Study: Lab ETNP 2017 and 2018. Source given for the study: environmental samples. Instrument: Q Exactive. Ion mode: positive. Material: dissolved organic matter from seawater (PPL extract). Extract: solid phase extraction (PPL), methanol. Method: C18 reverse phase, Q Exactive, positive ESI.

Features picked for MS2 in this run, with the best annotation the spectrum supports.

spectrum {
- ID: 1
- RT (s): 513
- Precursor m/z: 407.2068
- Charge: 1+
81.0700:43 C6H9+
93.0699:30 C7H9+
95.0493:47 C6H7O+
95.0855:28 C7H11+
105.0697:27 C8H9+
107.0853:44 C8H11+
109.0647:27 C7H9O+
119.0856:44 C9H11+
121.0647:27 C8H9O+
121.1015:28 C9H13+
123.0803:28 C8H11O+
133.1012:35 C10H13+
135.0801:33 C9H11O+
143.0856:28 C11H11+
145.1015:41 C11H13+
149.0961:26 C10H13O+
157.1016:40 C12H13+
159.0805:28 C11H11O+
159.1168:36 C12H15+
171.1162:43 C13H15+
173.0962:32 C12H13O+
187.1114:30 C13H15O+
189.0912:27 C12H13O2+
199.1119:26 C14H15O+
237.1287:27
255.1385:29 C17H19O2+
269.1537:42 C18H21O2+
283.1693:35 C19H23O2+
297.1479:32 C19H21O3+
311.1636:39 C20H23O3+ loss of C2H8O4
329.1735:30 C20H25O4+ loss of C2H6O3
347.1873:29
371.2789:27
375.1806:29 C21H27O6+ loss of CH4O
389.1985:40
407.2053:100 precursor
}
C22H31O7+; most likely C22H30O7 as [M+H]+. No structure assigned.

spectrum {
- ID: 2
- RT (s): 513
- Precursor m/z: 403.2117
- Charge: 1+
93.0700:9 C7H9+
95.0491:10 C6H7O+
95.0855:10 C7H11+
97.0648:18 C6H9O+
105.0701:17 C8H9+
107.0854:20 C8H11+
109.0649:18 C7H9O+
109.1010:10 C8H13+
119.0854:23 C9H11+
121.0648:9 C8H9O+
133.1013:22 C10H13+
135.0801:17 C9H11O+
157.1015:17 C12H13+
159.1171:18 C12H15+
161.0959:17 C11H13O+
163.0753:10 C10H11O2+
171.1169:18 C13H15+
173.0966:22 C12H13O+
183.1171:10 C14H15+
185.0961:17 C13H13O+
187.1123:9 C13H15O+
201.1274:9 C14H17O+
225.1277:9 C16H17O+
237.1636:9 C18H21+
251.1425:10 C18H19O+
265.1586:10 C19H21O+
269.1539:10 C18H21O2+
283.1690:10 C19H23O2+
297.1516:11
307.1691:9 C21H23O2+ loss of C2H8O4
325.1799:23 C21H25O3+ loss of C2H6O3
339.1961:10 C22H27O3+ loss of CH2O2 + H2O
343.1910:9 C21H27O4+ loss of C2H4O2
353.1752:19 C22H25O4+ loss of CH6O2
385.2018:48 C23H29O5+ loss of H2O
403.2111:100 precursor
}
Ion formula C23H31O6+; adduct and structure open.

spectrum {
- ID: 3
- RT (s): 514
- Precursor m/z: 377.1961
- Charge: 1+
81.0701:18 C6H9+
93.0699:21 C7H9+
95.0854:21 C7H11+
105.0700:19 C8H9+
107.0855:19 C8H11+
119.0852:27 C9H11+
121.1011:20 C9H13+
133.1012:23 C10H13+
145.1013:23 C11H13+
149.0962:19 C10H13O+
157.1013:28 C12H13+
159.0807:23 C11H11O+
159.1172:21 C12H15+
161.0965:21 C11H13O+
171.1166:25 C13H15+
173.0961:19 C12H13O+
177.0909:20 C11H13O2+
183.1167:19 C14H15+
197.1327:24 C15H17+
211.1123:22 C15H15O+
225.1278:19 C16H17O+
239.1437:23 C17H19O+
253.1229:19
257.1531:24 C17H21O2+
271.1697:25 C18H23O2+
281.1532:25 C19H21O2+ loss of C2H8O4
285.1488:20 C18H21O3+ loss of C3H8O3
299.1637:40 C19H23O3+ loss of C2H6O3
313.1786:21 C20H25O3+ loss of CH2O2 + H2O
317.1748:31 C19H25O4+ loss of C2H4O2
327.1584:37 C20H23O4+ loss of CH6O2
341.1745:19 C21H25O4+ loss of 2 H2O
345.1692:24 C20H25O5+ loss of CH4O
359.1848:44 C21H27O5+ loss of H2O
359.2229:19
377.1952:100 precursor
}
C21H29O6+; most likely C21H28O6 as [M+H]+. No structure assigned. Likely class: Prenol lipids.

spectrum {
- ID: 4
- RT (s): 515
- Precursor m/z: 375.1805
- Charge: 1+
81.0702:14 C6H9+
93.0700:13 C7H9+
105.0699:15 C8H9+
119.0857:14 C9H11+
121.1013:16 C9H13+
131.0853:16 C10H11+
133.1013:15 C10H13+
143.0856:15 C11H11+
145.1013:13 C11H13+
149.0959:13 C10H13O+
157.1014:17 C12H13+
159.1172:15 C12H15+
187.1114:15 C13H15O+
209.1324:17 C16H17+
211.1117:15 C15H15O+
213.1272:16 C15H17O+
223.1485:14 C17H19+
225.1275:14 C16H17O+
227.1434:15 C16H19O+
229.1225:15 C15H17O2+
237.1270:20 C17H17O+
251.1435:17 C18H19O+
255.1378:21 C17H19O2+
269.1535:18 C18H21O2+
283.1328:15 C18H19O3+ loss of C3H8O3
283.1685:14 C19H23O2+ loss of C2H4O4
297.1482:31 C19H21O3+ loss of C2H6O3
311.1636:16 C20H23O3+ loss of CH2O2 + H2O
315.1589:18 C19H23O4+ loss of C2H4O2
325.1432:23 C20H21O4+ loss of CH6O2
329.1754:17 C20H25O4+ loss of CH2O2
339.1954:15
343.1542:24 C20H23O5+ loss of CH4O
357.1699:26 C21H25O5+ loss of H2O
357.2063:23
375.1784:100 precursor
}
Ion formula C21H27O6+; adduct and structure open.

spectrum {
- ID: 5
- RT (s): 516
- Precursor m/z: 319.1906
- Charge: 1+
93.0700:20 C7H9+
95.0856:24 C7H11+
105.0700:20 C8H9+
107.0856:22 C8H11+
119.0857:29 C9H11+
121.1013:21 C9H13+
133.1012:27 C10H13+
143.0856:21 C11H11+
145.1015:24 C11H13+
149.0962:20 C10H13O+
157.1012:27 C12H13+
159.1169:33 C12H15+
161.0961:22 C11H13O+
171.1172:34 C13H15+
173.1326:19 C13H17+
185.0959:22 C13H13O+
185.1324:24 C14H17+
187.1115:21 C13H15O+
199.1115:39 C14H15O+
213.1279:27 C15H17O+
227.1067:21
227.1433:31 C16H19O+ loss of C3H8O3
231.1383:21 C15H19O2+ loss of C4H8O2
241.1230:24 C16H17O2+ loss of C3H10O2
241.1577:27
245.1535:22 C16H21O2+ loss of C3H6O2
259.1339:27 C16H19O3+ loss of C3H8O
259.1694:43 C17H23O2+ loss of C2H4O2
273.1533:25
273.1843:35 C18H25O2+ loss of CH2O2
283.1688:27 C19H23O2+ loss of 2 H2O
287.1276:20
287.1630:44 C18H23O3+ loss of CH4O
301.1430:22
301.1797:61 C19H25O3+ loss of H2O
319.1905:100 precursor
}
Ion formula C19H27O4+; adduct and structure open.

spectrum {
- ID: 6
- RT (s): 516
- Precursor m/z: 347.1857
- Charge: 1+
99.0441:14 C5H7O2+
107.0856:15 C8H11+
119.0857:18 C9H11+
121.1011:58 C9H13+
133.1013:19 C10H13+
135.0801:12 C9H11O+
145.1011:15 C11H13+
157.1014:19 C12H13+
159.0806:12 C11H11O+
159.1168:43 C12H15+
161.1325:33 C12H17+
171.1168:12 C13H15+
173.0966:12 C12H13O+
185.0964:12 C13H13O+
185.1320:18 C14H17+
187.1116:22 C13H15O+
199.1118:12 C14H15O+
199.1477:19 C15H19+
201.1273:16 C14H17O+
205.1221:22 C13H17O2+
209.1339:11
221.1536:49 C14H21O2+
227.1434:25 C16H19O+
229.1224:23 C15H17O2+
241.1591:21 C17H21O+
245.1536:30 C16H21O2+
247.1322:18 C15H19O3+
255.1376:12 C17H19O2+ loss of C3H8O3
259.1697:18 C17H23O2+ loss of C3H4O3
269.1531:34 C18H21O2+ loss of C2H6O3
283.1697:14 C19H23O2+ loss of CH2O2 + H2O
287.1637:34 C18H23O3+ loss of C2H4O2
301.1798:22 C19H25O3+ loss of CH2O2
315.1584:19 C19H23O4+ loss of CH4O
329.1744:30 C20H25O4+ loss of H2O
347.1852:100 precursor
}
Ion formula C20H27O5+; adduct and structure open.

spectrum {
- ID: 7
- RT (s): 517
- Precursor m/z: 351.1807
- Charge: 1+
93.0702:33 C7H9+
95.0855:33 C7H11+
107.0851:38 C8H11+
109.1012:40 C8H13+
119.0858:40 C9H11+
123.0805:31 C8H11O+
133.1012:31 C10H13+
135.0804:34 C9H11O+
145.1012:48 C11H13+
147.0805:34 C10H11O+
157.1009:50 C12H13+
159.1167:40 C12H15+
163.0756:32 C10H11O2+
171.1167:37 C13H15+
173.0966:35 C12H13O+
185.0961:33 C13H13O+
185.1333:38 C14H17+
199.1482:35 C15H19+
213.1273:45 C15H17O+
227.1439:40 C16H19O+
231.1384:39 C15H19O2+
235.1322:37 C14H19O3+
241.1230:47 C16H17O2+
245.1535:33 C16H21O2+
255.1385:32 C17H19O2+ loss of C2H8O4
259.1325:56 C16H19O3+ loss of C3H8O3
273.1485:57 C17H21O3+ loss of C2H6O3
273.1842:34 C18H25O2+ loss of CH2O4
287.1646:40 C18H23O3+ loss of CH2O2 + H2O
291.1598:42 C17H23O4+ loss of C2H4O2
301.1430:35 C18H21O4+ loss of CH6O2
305.1736:49 C18H25O4+ loss of CH2O2
319.1539:52 C18H23O5+ loss of CH4O
333.1692:55 C19H25O5+ loss of H2O
333.2067:41
351.1796:100 precursor
}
C19H27O6+; most likely C19H26O6 as [M+H]+. No structure assigned.

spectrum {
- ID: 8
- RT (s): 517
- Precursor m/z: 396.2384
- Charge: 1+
121.1013:11 C9H13+
133.1010:3
145.1006:2
157.1014:2
159.1169:14 C12H15+
161.1328:6 C12H17+
185.1325:2
187.1119:4
199.1484:4
201.1273:9 C14H17O+
203.1064:3
203.1438:3
205.1224:8 C13H17O2+
219.1390:2
221.1538:21 C14H21O2+
227.1427:3
229.1224:9
231.1022:3
241.1590:5
245.1536:9 C16H21O2+
247.1326:11 C15H19O3+
259.1693:7 C17H23O2+
269.1535:5 C18H21O2+
283.1698:3
287.1638:6 C18H23O3+
301.1433:3
301.1792:3
305.1748:5 C18H25O4+ loss of C3H9NO2
311.1644:3
329.1741:5 C20H25O4+ loss of CH9NO2
343.1905:3
347.1855:100 C20H27O5+ loss of CH7NO
361.1634:3
361.2013:5 C21H29O5+ loss of H2O + NH3
379.1703:4
379.2195:2
}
C21H34NO6+; most likely C21H30O6 as [M+NH4]+. No structure assigned.

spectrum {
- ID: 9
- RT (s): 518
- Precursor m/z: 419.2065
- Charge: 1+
81.0700:15 C6H9+
93.0700:15 C7H9+
95.0490:9 C6H7O+
95.0855:11 C7H11+
107.0855:16 C8H11+
109.0649:19 C7H9O+
119.0856:17 C9H11+
121.1012:18 C9H13+
123.0803:13 C8H11O+
131.0857:17 C10H11+
133.1015:14 C10H13+
145.1010:15 C11H13+
147.0805:15 C10H11O+
157.1014:14 C12H13+
159.0804:8 C11H11O+
159.1170:15 C12H15+
161.0959:13 C11H13O+
171.1170:14 C13H15+
173.0964:15 C12H13O+
175.1131:12
183.1166:9 C14H15+
203.1067:9 C13H15O2+
213.1275:9 C15H17O+
225.1264:13
239.1424:8 C17H19O+
253.1228:15 C17H17O2+
267.1378:15 C18H19O2+
295.1684:9 C20H23O2+
323.1642:17 C21H23O3+ loss of C2H8O4
341.1745:19 C21H25O4+ loss of C2H6O3
355.1895:16 C22H27O4+ loss of CH2O2 + H2O
359.1852:8 C21H27O5+ loss of C2H4O2
369.1704:8 C22H25O5+ loss of CH6O2
387.1815:14 C22H27O6+ loss of CH4O
401.1948:20 C23H29O6+ loss of H2O
419.2088:100 precursor
}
Ion formula C23H31O7+; adduct and structure open.

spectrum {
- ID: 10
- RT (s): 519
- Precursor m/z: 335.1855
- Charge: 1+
95.0855:24 C7H11+
105.0699:23 C8H9+
107.0856:31 C8H11+
119.0855:35 C9H11+
131.0856:22 C10H11+
133.1012:27 C10H13+
145.1012:22 C11H13+
157.1013:26 C12H13+
159.1169:24 C12H15+
171.1165:26 C13H15+
173.0962:29 C12H13O+
173.1326:31 C13H17+
183.1170:22 C14H15+
187.1121:25 C13H15O+
197.1326:25 C15H17+
201.1274:25 C14H17O+
211.1489:23 C16H19+
215.1076:30 C14H15O2+
215.1424:29 C15H19O+
229.1225:35 C15H17O2+
229.1586:24 C16H21O+
233.1172:23 C14H17O3+
239.1438:23 C17H19O+ loss of C2H8O4
243.1379:30 C16H19O2+ loss of C3H8O3
257.1543:47 C17H21O2+ loss of C2H6O3
271.1690:32 C18H23O2+ loss of CH2O2 + H2O
275.1284:22 C16H19O4+ loss of C3H8O
275.1642:30 C17H23O3+ loss of C2H4O2
285.1487:25 C18H21O3+ loss of CH6O2
289.1799:38 C18H25O3+ loss of CH2O2
299.1635:25 C19H23O3+ loss of 2 H2O
299.2000:22
303.1584:39 C18H23O4+ loss of CH4O
317.1748:55 C19H25O4+ loss of H2O
317.2115:25
335.1851:100 precursor
}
Ion formula C19H27O5+; adduct and structure open.

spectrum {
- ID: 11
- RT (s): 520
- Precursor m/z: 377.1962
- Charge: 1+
81.0701:24 C6H9+
95.0856:26 C7H11+
105.0701:25 C8H9+
107.0857:27 C8H11+
109.0650:21 C7H9O+
109.1012:22 C8H13+
119.0854:32 C9H11+
127.0754:22 C7H11O2+
131.0855:25 C10H11+
133.1012:28 C10H13+
143.0860:22 C11H11+
145.1012:29 C11H13+
157.1015:28 C12H13+
159.1163:22 C12H15+
161.0959:24 C11H13O+
171.1172:38 C13H15+
183.1165:24 C14H15+
187.1119:24 C13H15O+
211.1118:22 C15H15O+
239.1426:35 C17H19O+
243.1380:22 C16H19O2+
253.1226:25
253.1582:21 C18H21O+
257.1531:21 C17H21O2+
267.1377:25 C18H19O2+
281.1540:33 C19H21O2+ loss of C2H8O4
285.1487:33 C18H21O3+ loss of C3H8O3
299.1642:59 C19H23O3+ loss of C2H6O3
313.1786:24 C20H25O3+ loss of CH2O2 + H2O
317.1743:34 C19H25O4+ loss of C2H4O2
327.1588:32 C20H23O4+ loss of CH6O2
331.1907:33 C20H27O4+ loss of CH2O2
345.0100:23
345.1703:36 C20H25O5+ loss of CH4O
359.1852:60 C21H27O5+ loss of H2O
377.1959:100 precursor
}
Ion formula C21H29O6+; adduct and structure open.

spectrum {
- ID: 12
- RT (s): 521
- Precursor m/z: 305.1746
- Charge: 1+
95.0854:17 C7H11+
107.0856:14 C8H11+
109.0649:14 C7H9O+
119.0854:17 C9H11+
121.1011:17 C9H13+
131.0854:16 C10H11+
133.1011:15 C10H13+
135.0806:14 C9H11O+
143.0856:16 C11H11+
145.1016:19 C11H13+
149.0962:14 C10H13O+
157.1017:31 C12H13+
159.1175:23 C12H15+
161.0964:15 C11H13O+
171.1165:24 C13H15+
173.0964:13 C12H13O+
173.1323:15 C13H17+
175.1122:15 C12H15O+
185.0963:21 C13H13O+
185.1323:23 C14H17+
187.1120:16 C13H15O+
199.1115:19 C14H15O+
199.1478:19 C15H19+
201.1275:16 C14H17O+
203.1068:15 C13H15O2+
213.0915:13
227.1066:13 C15H15O2+ loss of C3H10O2
227.1426:22 C16H19O+ loss of C2H6O3
231.1378:17 C15H19O2+ loss of C3H6O2
241.1590:14 C17H21O+ loss of CH2O2 + H2O
245.1184:20 C15H17O3+ loss of C3H8O
245.1537:29 C16H21O2+ loss of C2H4O2
259.1688:34 C17H23O2+ loss of CH2O2
269.1535:15 C18H21O2+ loss of 2 H2O
287.1641:55 C18H23O3+ loss of H2O
305.1742:100 precursor
}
Ion formula C18H25O4+; adduct and structure open.

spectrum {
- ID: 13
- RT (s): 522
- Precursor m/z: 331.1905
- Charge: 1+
107.0856:20 C8H11+
109.0649:12 C7H9O+
119.0856:15 C9H11+
121.1011:14 C9H13+
133.1012:14 C10H13+
143.0858:12 C11H11+
145.1011:17 C11H13+
157.1017:19 C12H13+
159.0804:11 C11H11O+
161.0965:12 C11H13O+
173.0961:14 C12H13O+
183.1170:20 C14H15+
185.0960:14 C13H13O+
195.1171:14 C15H15+
197.0957:13 C14H13O+
197.1328:17 C15H17+
211.1122:17 C15H15O+
211.1483:12 C16H19+
225.1278:19 C16H17O+
225.1635:13 C17H21+
229.1359:49
239.1065:16
239.1432:70 C17H19O+ loss of C3H8O3
243.1385:12 C16H19O2+ loss of C4H8O2
253.1589:25 C18H21O+ loss of C2H6O3
257.1537:31 C17H21O2+ loss of C3H6O2
271.1386:16
271.1701:25 C18H23O2+ loss of C2H4O2
281.1530:48 C19H21O2+ loss of CH6O2
285.1846:27 C19H25O2+ loss of CH2O2
299.1341:14
299.1646:22 C19H23O3+ loss of CH4O
303.1687:26
313.1436:15
313.1795:44 C20H25O3+ loss of H2O
331.1900:100 precursor
}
Ion formula C20H27O4+; adduct and structure open.

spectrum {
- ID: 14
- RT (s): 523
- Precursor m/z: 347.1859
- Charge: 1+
95.0494:15 C6H7O+
105.0700:16 C8H9+
107.0857:15 C8H11+
109.1011:30 C8H13+
119.0857:22 C9H11+
133.1013:19 C10H13+
135.0804:23 C9H11O+
145.1010:26 C11H13+
157.1011:25 C12H13+
159.1171:18 C12H15+
171.1169:27 C13H15+
173.0963:20 C12H13O+
173.1326:18 C13H17+
187.1116:18 C13H15O+
195.1172:17 C15H15+
199.1118:19 C14H15O+
209.1331:17 C16H17+
213.1273:21 C15H17O+
227.1069:16 C15H15O2+
227.1430:23 C16H19O+
241.1227:18 C16H17O2+
241.1575:22
251.1437:19 C18H19O+ loss of C2H8O4
255.1395:25
269.1176:16 C17H17O3+ loss of C3H10O2
269.1533:34 C18H21O2+ loss of C2H6O3
273.1484:18 C17H21O3+ loss of C3H6O2
283.1689:26 C19H23O2+ loss of CH2O2 + H2O
287.1277:19 C17H19O4+ loss of C3H8O
287.1637:37 C18H23O3+ loss of C2H4O2
297.1477:19 C19H21O3+ loss of CH6O2
301.1797:35 C19H25O3+ loss of CH2O2
311.1635:19 C20H23O3+ loss of 2 H2O
315.1585:35 C19H23O4+ loss of CH4O
329.1745:54 C20H25O4+ loss of H2O
347.1846:100 precursor
}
Ion formula C20H27O5+; adduct and structure open.

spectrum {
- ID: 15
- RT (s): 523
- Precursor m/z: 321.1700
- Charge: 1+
95.0857:16 C7H11+
105.0701:18 C8H9+
107.0856:21 C8H11+
109.0647:18 C7H9O+
119.0856:18 C9H11+
121.1013:18 C9H13+
133.1013:38 C10H13+
139.0755:20 C8H11O2+
145.1018:21 C11H13+
147.1168:16 C11H15+
157.1013:15 C12H13+
159.1171:18 C12H15+
161.0963:21 C11H13O+
173.1320:25 C13H17+
175.1119:17 C12H15O+
177.0912:19 C11H13O2+
183.1169:16 C14H15+
187.1120:32 C13H15O+
187.1481:15 C14H19+
197.1329:18 C15H17+
201.1272:29 C14H17O+
215.1068:16 C14H15O2+
215.1433:21 C15H19O+
229.1221:22 C15H17O2+ loss of C3H8O3
229.1590:18 C16H21O+ loss of C2H4O4
243.1385:29 C16H19O2+ loss of C2H6O3
247.1329:19 C15H19O3+ loss of C3H6O2
257.1536:18 C17H21O2+ loss of CH2O2 + H2O
261.1488:37 C16H21O3+ loss of C2H4O2
271.1333:18 C17H19O3+ loss of CH6O2
275.1642:29 C17H23O3+ loss of CH2O2
285.1847:18
289.1432:40 C17H21O4+ loss of CH4O
303.1586:39 C18H23O4+ loss of H2O
303.1956:26
321.1692:100 precursor
}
C18H25O5+; most likely C18H24O5 as [M+H]+. No structure assigned.

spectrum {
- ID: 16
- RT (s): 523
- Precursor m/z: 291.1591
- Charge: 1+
81.0701:19 C6H9+
105.0703:32 C8H9+
107.0855:22 C8H11+
109.0647:19 C7H9O+
119.0854:25 C9H11+
133.1011:20 C10H13+
135.0803:19 C9H11O+
143.0856:22 C11H11+
145.1012:39 C11H13+
147.0804:25 C10H11O+
147.1170:22 C11H15+
149.0960:20 C10H13O+
157.1011:37 C12H13+
159.1169:24 C12H15+
171.1167:40 C13H15+
173.0958:26 C12H13O+
173.1326:23 C13H17+
185.0962:19 C13H13O+
185.1329:32 C14H17+
187.1116:19 C13H15O+
189.0909:24 C12H13O2+
189.1275:30 C13H17O+
199.1113:31 C14H15O+ loss of C3H8O3
203.1063:22 C13H15O2+ loss of C4H8O2
203.1435:22 C14H19O+ loss of C3H4O3
213.1277:34 C15H17O+ loss of C2H6O3
217.1228:30 C14H17O2+ loss of C3H6O2
217.1583:19 C15H21O+ loss of C2H2O3
231.1025:36 C14H15O3+ loss of C3H8O
231.1381:69 C15H19O2+ loss of C2H4O2
241.1229:19 C16H17O2+ loss of CH6O2
245.1527:39 C16H21O2+ loss of CH2O2
259.1320:42 C16H19O3+ loss of CH4O
273.1501:50
273.1847:60
291.1590:100 precursor
}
Ion formula C17H23O4+; adduct and structure open.

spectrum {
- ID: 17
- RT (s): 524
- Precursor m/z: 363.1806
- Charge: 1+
83.0493:95 C5H7O+
93.0698:30 C7H9+
105.0699:26 C8H9+
107.0857:26 C8H11+
109.0650:26 C7H9O+
119.0857:29 C9H11+
131.0858:32 C10H11+
133.1009:32 C10H13+
135.0806:30 C9H11O+
145.1012:29 C11H13+
157.1015:43 C12H13+
159.1173:33 C12H15+
161.0962:45 C11H13O+
173.0964:27 C12H13O+
173.1327:40 C13H17+
175.1118:31 C12H15O+
185.1325:26 C14H17+
187.1120:34 C13H15O+
197.1327:28 C15H17+
201.1273:30 C14H17O+
203.1067:29 C13H15O2+
211.1487:27 C16H19+
213.1276:26 C15H17O+
225.1293:36
243.1374:34 C16H19O2+
257.1526:39 C17H21O2+
271.1685:27 C18H23O2+ loss of C2H4O4
285.1488:40 C18H21O3+ loss of C2H6O3
285.1850:28 C19H25O2+ loss of CH2O4
303.1584:43 C18H23O4+ loss of C2H4O2
313.1419:35
313.1787:27
331.1536:42 C19H23O5+ loss of CH4O
345.1687:46 C20H25O5+ loss of H2O
345.2073:33
363.1801:100 precursor
}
C20H27O6+; most likely C20H26O6 as [M+H]+. No structure assigned.

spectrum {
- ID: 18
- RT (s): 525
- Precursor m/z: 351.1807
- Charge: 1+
83.0494:16 C5H7O+
105.0700:11 C8H9+
107.0855:14 C8H11+
119.0855:12 C9H11+
121.1011:18 C9H13+
123.0805:11 C8H11O+
135.0805:12 C9H11O+
145.1013:13 C11H13+
151.0755:12 C9H11O2+
157.1012:13 C12H13+
159.1171:13 C12H15+
161.0965:13 C11H13O+
171.1169:13 C13H15+
173.0962:11 C12H13O+
175.1118:14 C12H15O+
185.1327:12 C14H17+
189.1273:15 C13H17O+
199.1116:16 C14H15O+
203.1070:14 C13H15O2+
213.1283:17 C15H17O+
227.1439:12 C16H19O+
231.1380:11 C15H19O2+
235.1329:100 C14H19O3+
241.1220:15 C16H17O2+
255.1379:20 C17H19O2+ loss of C2H8O4
259.1328:14 C16H19O3+ loss of C3H8O3
259.1700:11 C17H23O2+ loss of C2H4O4
273.1484:19 C17H21O3+ loss of C2H6O3
291.1588:15 C17H23O4+ loss of C2H4O2
291.1950:14
301.1439:12 C18H21O4+ loss of CH6O2
319.1541:13 C18H23O5+ loss of CH4O
319.1899:14
333.1704:15 C19H25O5+ loss of H2O
333.2068:12
351.1839:27 precursor
}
C19H27O6+; most likely C19H26O6 as [M+H]+. No structure assigned.
